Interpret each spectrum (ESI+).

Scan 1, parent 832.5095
93.070;81 = C7H9+, 95.085;140 = C7H11+, 105.070;108 = C8H9+, 107.085;74 = C8H11+, 122.013;69, 123.117;68 = C9H15+, 133.101;105 = C10H13+, 171.115;75, 184.073;1000, 238.200;65, 337.270;203, 349.756;65, 647.507;415, 734.497;84, 745.466;140, 746.409;75, 802.953;70, 822.467;68
Which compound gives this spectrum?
phosphatidylserine; PS 40:8; C46H74NO10P; [M+H]+. Observed at 38.9 min.

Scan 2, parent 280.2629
95.086;70 = C7H11+, 109.101;80 = C8H13+, 114.091;48 = C6H12NO+, 123.117;57 = C9H15+, 128.107;53 = C7H14NO+, 135.117;45 = C10H15+, 142.123;47 = C8H16NO+, 147.117;40 = C11H15+, 149.133;59 = C11H17+, 151.148;49 = C11H19+, 156.138;40 = C9H18NO+, 161.132;47, 163.148;47 = C12H19+, 165.164;61 = C12H21+, 179.179;55 = C13H23+, 245.226;421 = C18H29+, 263.237;658 = C18H31O+, 280.263;1000 = C18H34NO+ (precursor)
Annotation?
Composition C18H34NO+; not identified further. Likely class: Fatty Acyls. Estimated probability 1.00. Observed at 42.1 min.

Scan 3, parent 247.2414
93.070;72 = C7H9+, 95.085;108 = C7H11+, 97.101;24 = C7H13+, 107.085;111 = C8H11+, 109.101;91 = C8H13+, 121.101;268 = C9H13+, 123.117;38 = C9H15+, 135.117;359 = C10H15+, 137.132;26 = C10H17+, 149.132;277 = C11H17+, 151.148;31 = C11H19+, 163.148;175 = C12H19+, 165.163;40 = C12H21+, 177.163;110 = C13H21+, 179.179;17 = C13H23+, 191.179;94 = C14H23+, 205.195;38 = C15H25+, 247.242;1000 = C18H31+ (precursor)
Identity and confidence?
Composition C18H31+; not identified further. Estimated probability 1.00. Observed at 37.9 min.

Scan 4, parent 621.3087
147.117;40 = C11H15+, 159.080;23 = C11H11O+, 189.163;19 = C14H21+, 193.042;14, 213.164;29 = C16H21+, 215.143;76 = C15H19O+, 223.051;90 = C11H12O3P+, 241.197;13, 244.998;25 = C5H11O7P2+, 271.205;148 = C19H27O+, 279.114;121 = C15H20O3P+, 335.176;90, 377.090;29 = C15H23O7P2+, 433.153;288 = C19H31O7P2+, 453.121;79 = C21H27O7P2+, 509.185;145 = C25H35O7P2+, 565.252;25, 621.310;1000 = C33H51O7P2+ (precursor)
What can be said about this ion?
Ion C33H51O7P2+, likely [M+H]+ of C33H50O7P2; structure open. Likely class: Benzene and substituted derivatives. Estimated probability 0.95. Observed at 41.6 min.
Candidates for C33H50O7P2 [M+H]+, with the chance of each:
- CC(C)(C)c1ccc(OP2OCC3(CO2)COP(=O)(Oc2ccc(C(C)(C)C)cc2C(C)(C)C)OC3)c(C(C)(C)C)c1, p=30%
- CC(C)(C)c1ccc(OP2(=O)OCC3(CO2)COP(=O)(c2ccc(C(C)(C)C)cc2C(C)(C)C)OC3)c(C(C)(C)C)c1 (in silico), p=4%
- other, p=66%

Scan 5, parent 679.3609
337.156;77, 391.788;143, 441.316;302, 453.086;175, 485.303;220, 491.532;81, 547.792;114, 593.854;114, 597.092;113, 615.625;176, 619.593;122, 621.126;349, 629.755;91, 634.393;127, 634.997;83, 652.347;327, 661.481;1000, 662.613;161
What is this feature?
No confident match or formula. Observed at 36.0 min.

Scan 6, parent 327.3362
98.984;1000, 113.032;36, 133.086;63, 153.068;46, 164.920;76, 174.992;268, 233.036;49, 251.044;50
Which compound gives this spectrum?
Unknown. Observed at 41.8 min.

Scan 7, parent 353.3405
95.085;521 = C7H11+, 96.108;93, 97.101;279 = C7H13+, 109.101;445 = C8H13+, 111.117;222 = C8H15+, 121.101;129 = C9H13+, 123.117;351 = C9H15+, 137.133;181, 149.132;143 = C11H17+, 285.278;1000 = C18H37O2+, 286.979;128
Which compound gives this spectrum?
Ion C23H45O2+, likely [M+H]+ of C23H44O2; structure open. Estimated probability 0.89. Observed at 42.5 min.

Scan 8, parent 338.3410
95.085;87 = C7H11+, 97.101;133 = C7H13+, 100.076;60 = C5H10NO+, 109.101;81 = C8H13+, 111.080;40 = C7H11O+, 111.117;87 = C8H15+, 114.091;89 = C6H12NO+, 121.101;68 = C9H13+, 123.116;44 = C9H15+, 125.096;42 = C8H13O+, 128.107;62 = C7H14NO+, 135.117;93 = C10H15+, 139.112;46 = C9H15O+, 149.132;77 = C11H17+, 163.148;50 = C12H19+, 303.304;143 = C22H39+, 321.315;122 = C22H41O+, 338.341;1000 = C22H44NO+ (precursor)
Best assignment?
Ion C22H44NO+, likely [M+H]+ of C22H43NO; structure open. Likely class: Fatty Acyls. Estimated probability 0.96. Observed at 38.6 min.

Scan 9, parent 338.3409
95.085;118 = C7H11+, 97.101;161 = C7H13+, 100.076;62 = C5H10NO+, 100.112;105 = C6H14N+, 109.101;96 = C8H13+, 111.117;123 = C8H15+, 114.091;112 = C6H12NO+, 121.101;83 = C9H13+, 123.117;67 = C9H15+, 128.107;91 = C7H14NO+, 135.117;117 = C10H15+, 142.122;72 = C8H16NO+, 149.132;104 = C11H17+, 156.138;58 = C9H18NO+, 163.148;78 = C12H19+, 303.304;297 = C22H39+, 321.315;271 = C22H41O+, 338.341;1000 = C22H44NO+ (precursor)
Best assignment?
Ion C22H44NO+, likely [M+H]+ of C22H43NO; structure open. Likely class: Fatty Acyls. Estimated probability 0.97. Observed at 37.5 min.

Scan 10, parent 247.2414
93.070;61 = C7H9+, 95.086;96 = C7H11+, 97.101;22 = C7H13+, 107.085;97 = C8H11+, 109.101;83 = C8H13+, 121.101;201 = C9H13+, 123.117;37 = C9H15+, 135.117;330 = C10H15+, 137.132;25 = C10H17+, 149.132;233 = C11H17+, 151.148;28 = C11H19+, 163.148;155 = C12H19+, 165.164;35 = C12H21+, 177.164;100 = C13H21+, 179.179;13, 191.179;78 = C14H23+, 205.195;38 = C15H25+, 247.242;1000 = C18H31+ (precursor)
What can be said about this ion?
Composition C18H31+; not identified further. Estimated probability 1.00. Observed at 40.1 min.

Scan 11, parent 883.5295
95.085;141 = C7H11+, 131.086;114 = C10H11+, 184.073;134 = C9H12O4+•, 185.132;115 = C14H17+, 270.231;128, 283.242;113 = C21H31+, 293.226;398 = C22H29+, 294.230;284, 311.236;677 = C22H31O+, 312.239;492, 313.273;1000 = C19H37O3+, 314.277;714, 367.261;908, 368.265;888, 385.274;108 = C25H37O3+, 624.507;863, 642.514;165 = C41H71O3P+•, 797.500;296
What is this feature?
[M+H]+ of PI 38:6, C47H79O13P. Estimated probability 0.91. Observed at 42.3 min.

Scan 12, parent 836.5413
91.054;63 = C7H7+, 95.085;100 = C7H11+, 107.085;63 = C8H11+, 111.117;52 = C8H15+, 117.069;57 = C9H9+, 119.086;56 = C9H11+, 124.938;117, 131.085;75 = C10H11+, 142.948;66, 157.100;54, 184.073;549, 341.304;239 = C21H41O3+, 485.210;52, 486.204;76, 509.203;1000, 651.533;399, 735.496;54 = C42H72O8P+, 749.498;80
Which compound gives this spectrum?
[M+H]+ of PS 40:6, C46H78NO10P (rule-based lipid annotation). Observed at 37.9 min.

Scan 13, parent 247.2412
93.070;30 = C7H9+, 95.085;54 = C7H11+, 97.101;12 = C7H13+, 107.085;48 = C8H11+, 109.101;43 = C8H13+, 111.117;7, 121.101;121 = C9H13+, 123.117;27 = C9H15+, 135.117;208 = C10H15+, 137.132;15 = C10H17+, 149.132;153 = C11H17+, 151.148;19 = C11H19+, 163.148;100 = C12H19+, 165.163;25 = C12H21+, 177.163;67 = C13H21+, 191.179;50 = C14H23+, 205.195;24 = C15H25+, 247.242;1000 = C18H31+ (precursor)
What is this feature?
Composition C18H31+; not identified further. Estimated probability 1.00. Observed at 39.0 min.

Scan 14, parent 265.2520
95.086;81 = C7H11+, 97.065;28 = C6H9O+, 97.101;91 = C7H13+, 109.101;64 = C8H13+, 111.080;37 = C7H11O+, 111.117;58 = C8H15+, 121.101;49 = C9H13+, 123.117;42 = C9H15+, 125.096;19 = C8H13O+, 135.117;69 = C10H15+, 137.132;26 = C10H17+, 149.132;56 = C11H17+, 151.148;22 = C11H19+, 163.148;35 = C12H19+, 165.164;19 = C12H21+, 177.164;21 = C13H21+, 247.242;168 = C18H31+, 265.253;1000 = C18H33O+ (precursor)
Annotation?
Composition C18H33O+; not identified further. Likely class: Fatty Acyls. Estimated probability 1.00. Observed at 41.3 min.

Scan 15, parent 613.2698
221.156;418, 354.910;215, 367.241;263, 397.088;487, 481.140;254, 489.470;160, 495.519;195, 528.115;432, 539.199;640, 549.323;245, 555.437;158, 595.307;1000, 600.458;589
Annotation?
No confident match or formula. Observed at 38.1 min.

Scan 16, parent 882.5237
91.054;379 = C7H7+, 93.070;298 = C7H9+, 95.085;181 = C7H11+, 105.070;378 = C8H9+, 107.085;182 = C8H11+, 117.070;282 = C9H9+, 119.085;431 = C9H11+, 131.085;416 = C10H11+, 133.101;268 = C10H13+, 145.101;252 = C11H13+, 147.116;149 = C11H15+, 171.117;158 = C13H15+, 207.997;234, 385.271;158 = C18H42O6P+, 387.288;155 = C25H39O3+, 697.516;1000, 795.482;277, 824.494;191
Identity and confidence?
phosphatidylserine; PS 44:11; C50H76NO10P; [M+H]+. Observed at 41.8 min.

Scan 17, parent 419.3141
91.054;24, 95.085;22, 108.904;95, 109.101;26, 128.954;62, 147.117;89 = C11H15+, 148.121;43, 149.023;1000 = C8H5O3+, 167.033;29, 208.069;76, 216.172;21, 229.002;28, 231.005;65, 282.094;23, 336.227;128, 363.105;33, 402.273;106
Which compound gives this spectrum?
Ion C26H43O4+, likely [M+H]+ of C26H42O4; structure open. Likely class: Benzene and substituted derivatives. Estimated probability 0.96. Observed at 36.0 min.
Candidates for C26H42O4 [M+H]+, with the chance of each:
- Diisononyl phthalate, CC(C)CCCCCCOC(=O)c1ccccc1C(=O)OCCCCCCC(C)C, p=30%
- Octyl decyl phthalate, CCCCCCCCCCOC(=O)c1ccccc1C(=O)OCCCCCCCC, p=7%
- 2-(16-methylheptadecoxycarbonyl)benzoic acid, CC(C)CCCCCCCCCCCCCCCOC(=O)c1ccccc1C(=O)O, p=6%
- 2-octadecoxycarbonylbenzoic acid, CCCCCCCCCCCCCCCCCCOC(=O)c1ccccc1C(=O)O, p=5%
- Di(2-nonyl) phthalate, CCCCCCCC(C)OC(=O)c1ccccc1C(=O)OC(C)CCCCCCC, p=4%
- other, p=48%

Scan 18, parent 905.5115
91.054;17, 93.070;14, 95.085;21, 109.101;16, 119.085;18, 120.966;48, 133.101;18, 203.053;24, 207.998;173, 265.008;40, 283.019;1000 = C6H13NaO9P+, 337.273;70 = C21H37O3+, 439.222;27, 623.501;78, 645.485;145, 663.495;20, 698.524;12, 720.503;60
Annotation?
Ion C47H79NaO13P+, likely [M+Na]+ of C47H79O13P; structure open. Likely class: Glycerophospholipids. Estimated probability 0.98. Observed at 39.7 min.

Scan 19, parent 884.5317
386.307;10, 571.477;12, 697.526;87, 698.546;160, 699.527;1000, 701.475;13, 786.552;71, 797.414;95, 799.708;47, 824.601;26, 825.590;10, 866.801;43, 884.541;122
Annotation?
No confident match or formula. Observed at 38.9 min.

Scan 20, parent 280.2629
95.086;76 = C7H11+, 109.101;83 = C8H13+, 114.091;44 = C6H12NO+, 121.101;42 = C9H13+, 123.117;60 = C9H15+, 128.107;57 = C7H14NO+, 135.117;44 = C10H15+, 142.122;43 = C8H16NO+, 149.132;54 = C11H17+, 151.148;52 = C11H19+, 161.132;44, 163.148;46 = C12H19+, 165.164;62 = C12H21+, 175.148;39, 179.179;53 = C13H23+, 245.226;428 = C18H29+, 263.237;655 = C18H31O+, 280.263;1000 = C18H34NO+ (precursor)
Which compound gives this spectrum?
Composition C18H34NO+; not identified further. Likely class: Fatty Acyls. Estimated probability 1.00. Observed at 41.0 min.

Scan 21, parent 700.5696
106.852;77, 109.101;84 = C8H13+, 128.954;94, 136.075;62 = C8H10NO+, 136.148;67, 184.073;391, 196.056;62, 220.936;53, 221.779;63, 252.265;133, 264.268;1000 = C18H34N+, 282.279;122 = C18H36NO+, 287.170;65, 409.681;74, 452.830;68, 518.681;67, 567.751;63, 671.484;61
Identity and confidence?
Fragments are those of a hexosylceramide. Mass fits HexCer 18:1;O2/16:0, C40H77NO8, as [M+H]+. Double-bond positions are not determined. Observed at 41.3 min.

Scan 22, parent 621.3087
147.117;86 = C11H15+, 159.080;42 = C11H11O+, 213.163;25 = C16H21+, 215.143;95 = C15H19O+, 223.051;123 = C11H12O3P+, 243.173;30 = C17H23O+, 244.997;72 = C5H11O7P2+, 271.205;142 = C19H27O+, 279.114;148 = C15H20O3P+, 295.111;28 = C22H15O+, 321.029;34 = C11H15O7P2+, 335.177;84 = C19H28O3P+, 377.090;83 = C15H23O7P2+, 433.153;488 = C19H31O7P2+, 453.121;103 = C21H27O7P2+, 509.185;149 = C25H35O7P2+, 565.248;24 = C29H43O7P2+, 621.310;1000 = C33H51O7P2+ (precursor)
Annotation?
Ion C33H51O7P2+, likely [M+H]+ of C33H50O7P2; structure open. Likely class: Benzene and substituted derivatives. Estimated probability 0.94. Observed at 39.7 min.
Candidates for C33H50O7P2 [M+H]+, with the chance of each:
- CC(C)(C)c1ccc(OP2OCC3(CO2)COP(=O)(Oc2ccc(C(C)(C)C)cc2C(C)(C)C)OC3)c(C(C)(C)C)c1, p=30%
- CC(C)(C)c1ccc(OP2(=O)OCC3(CO2)COP(=O)(c2ccc(C(C)(C)C)cc2C(C)(C)C)OC3)c(C(C)(C)C)c1 (in silico), p=4%
- other, p=66%

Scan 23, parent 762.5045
91.054;159 = C7H7+, 93.070;107 = C7H9+, 105.070;98 = C8H9+, 107.085;90 = C8H11+, 109.065;91 = C7H9O+, 117.070;204 = C9H9+, 119.085;140 = C9H11+, 129.070;134 = C10H9+, 131.085;202 = C10H11+, 143.085;212 = C11H11+, 145.101;107 = C11H13+, 157.101;142 = C12H13+, 169.101;129 = C13H13+, 171.116;98 = C13H15+, 184.073;1000 = C5H15NO4P+, 266.284;256 = C18H36N+, 364.260;144 = C18H39NO4P+, 399.252;193 = C25H35O4+
Which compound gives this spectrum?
Composition C43H73NO8P+; not identified further. Likely class: Glycerophospholipids. Estimated probability 0.99. Observed at 38.7 min.

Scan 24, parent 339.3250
95.085;1000 = C7H11+, 97.101;521 = C7H13+, 109.101;663 = C8H13+, 111.117;267 = C8H15+, 121.101;35, 123.117;395 = C9H15+, 125.132;60 = C9H17+, 135.117;58 = C10H15+, 137.132;163 = C10H17+, 149.132;35, 151.148;74 = C11H19+, 163.148;34, 165.164;34, 247.242;43, 249.257;82 = C18H33+, 267.268;246 = C18H35O+, 285.278;422 = C18H37O2+, 339.324;622 = C22H43O2+ (precursor)
What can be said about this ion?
Composition C22H43O2+; not identified further. Estimated probability 0.98. Observed at 39.6 min.

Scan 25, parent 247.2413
93.070;35 = C7H9+, 95.086;57 = C7H11+, 97.101;12 = C7H13+, 107.086;57 = C8H11+, 109.101;45 = C8H13+, 121.101;123 = C9H13+, 123.117;23 = C9H15+, 124.087;8, 135.117;199 = C10H15+, 137.132;17 = C10H17+, 149.132;149 = C11H17+, 151.148;20 = C11H19+, 163.148;103 = C12H19+, 165.164;22 = C12H21+, 177.164;69 = C13H21+, 191.179;55 = C14H23+, 205.195;22 = C15H25+, 247.242;1000 = C18H31+ (precursor)
Identity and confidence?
Composition C18H31+; not identified further. Estimated probability 1.00. Observed at 36.8 min.

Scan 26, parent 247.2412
93.070;212 = C7H9+, 95.085;245 = C7H11+, 97.101;60 = C7H13+, 107.085;315 = C8H11+, 109.101;187 = C8H13+, 121.101;528 = C9H13+, 123.117;84 = C9H15+, 135.117;754 = C10H15+, 137.132;51 = C10H17+, 149.132;534 = C11H17+, 151.148;50 = C11H19+, 163.148;309 = C12H19+, 165.164;55 = C12H21+, 177.164;206 = C13H21+, 179.179;28, 191.179;138 = C14H23+, 205.195;59 = C15H25+, 247.242;1000 = C18H31+ (precursor)
Identity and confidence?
Composition C18H31+; not identified further. Estimated probability 1.00. Observed at 41.6 min.

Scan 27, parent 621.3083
147.117;37 = C11H15+, 159.080;22 = C11H11O+, 193.041;22, 213.163;25 = C16H21+, 215.143;71 = C15H19O+, 223.051;108 = C11H12O3P+, 244.997;27 = C5H11O7P2+, 271.205;127 = C19H27O+, 279.114;128 = C15H20O3P+, 295.108;22 = C15H20O4P+, 321.028;21 = C11H15O7P2+, 335.176;74 = C19H28O3P+, 377.091;38 = C15H23O7P2+, 433.153;273 = C19H31O7P2+, 453.122;111 = C21H27O7P2+, 509.185;216 = C25H35O7P2+, 565.247;34 = C29H43O7P2+, 621.310;1000 = C33H51O7P2+ (precursor)
What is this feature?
Ion C33H51O7P2+, likely [M+H]+ of C33H50O7P2; structure open. Likely class: Benzene and substituted derivatives. Estimated probability 0.96. Observed at 36.2 min.
Candidates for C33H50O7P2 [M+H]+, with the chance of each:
- CC(C)(C)c1ccc(OP2OCC3(CO2)COP(=O)(Oc2ccc(C(C)(C)C)cc2C(C)(C)C)OC3)c(C(C)(C)C)c1, p=30%
- CC(C)(C)c1ccc(OP2(=O)OCC3(CO2)COP(=O)(c2ccc(C(C)(C)C)cc2C(C)(C)C)OC3)c(C(C)(C)C)c1 (in silico), p=4%
- other, p=66%

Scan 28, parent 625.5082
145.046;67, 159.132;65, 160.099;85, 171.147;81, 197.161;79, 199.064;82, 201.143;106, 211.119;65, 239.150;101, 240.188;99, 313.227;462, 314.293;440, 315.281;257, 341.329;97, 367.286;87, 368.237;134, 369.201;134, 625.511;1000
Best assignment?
Unknown. Observed at 42.4 min.

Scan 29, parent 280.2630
95.086;154 = C7H11+, 109.101;158 = C8H13+, 114.091;87 = C6H12NO+, 123.117;122 = C9H15+, 128.107;86 = C7H14NO+, 133.101;79 = C10H13+, 135.117;94 = C10H15+, 147.117;81 = C11H15+, 149.132;97 = C11H17+, 151.148;83 = C11H19+, 161.132;88, 163.148;85 = C12H19+, 165.164;98 = C12H21+, 175.148;85, 179.179;82 = C13H23+, 245.226;634 = C18H29+, 263.237;893 = C18H31O+, 280.263;1000 = C18H34NO+ (precursor)
Best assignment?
Composition C18H34NO+; not identified further. Estimated probability 1.00. Observed at 38.8 min.

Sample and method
Sample origin: Mus musculus
Instrument: LTQ Orbitrap Velos
Study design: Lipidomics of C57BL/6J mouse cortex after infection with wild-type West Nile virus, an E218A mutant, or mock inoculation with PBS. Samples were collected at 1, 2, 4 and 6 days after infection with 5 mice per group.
Time: 2 days
Strain: C57BL/6J
Material: brain cortex
Treatment: wild-type West Nile virus
Extract: MPLEx chloroform/methanol, lipid phase
Method: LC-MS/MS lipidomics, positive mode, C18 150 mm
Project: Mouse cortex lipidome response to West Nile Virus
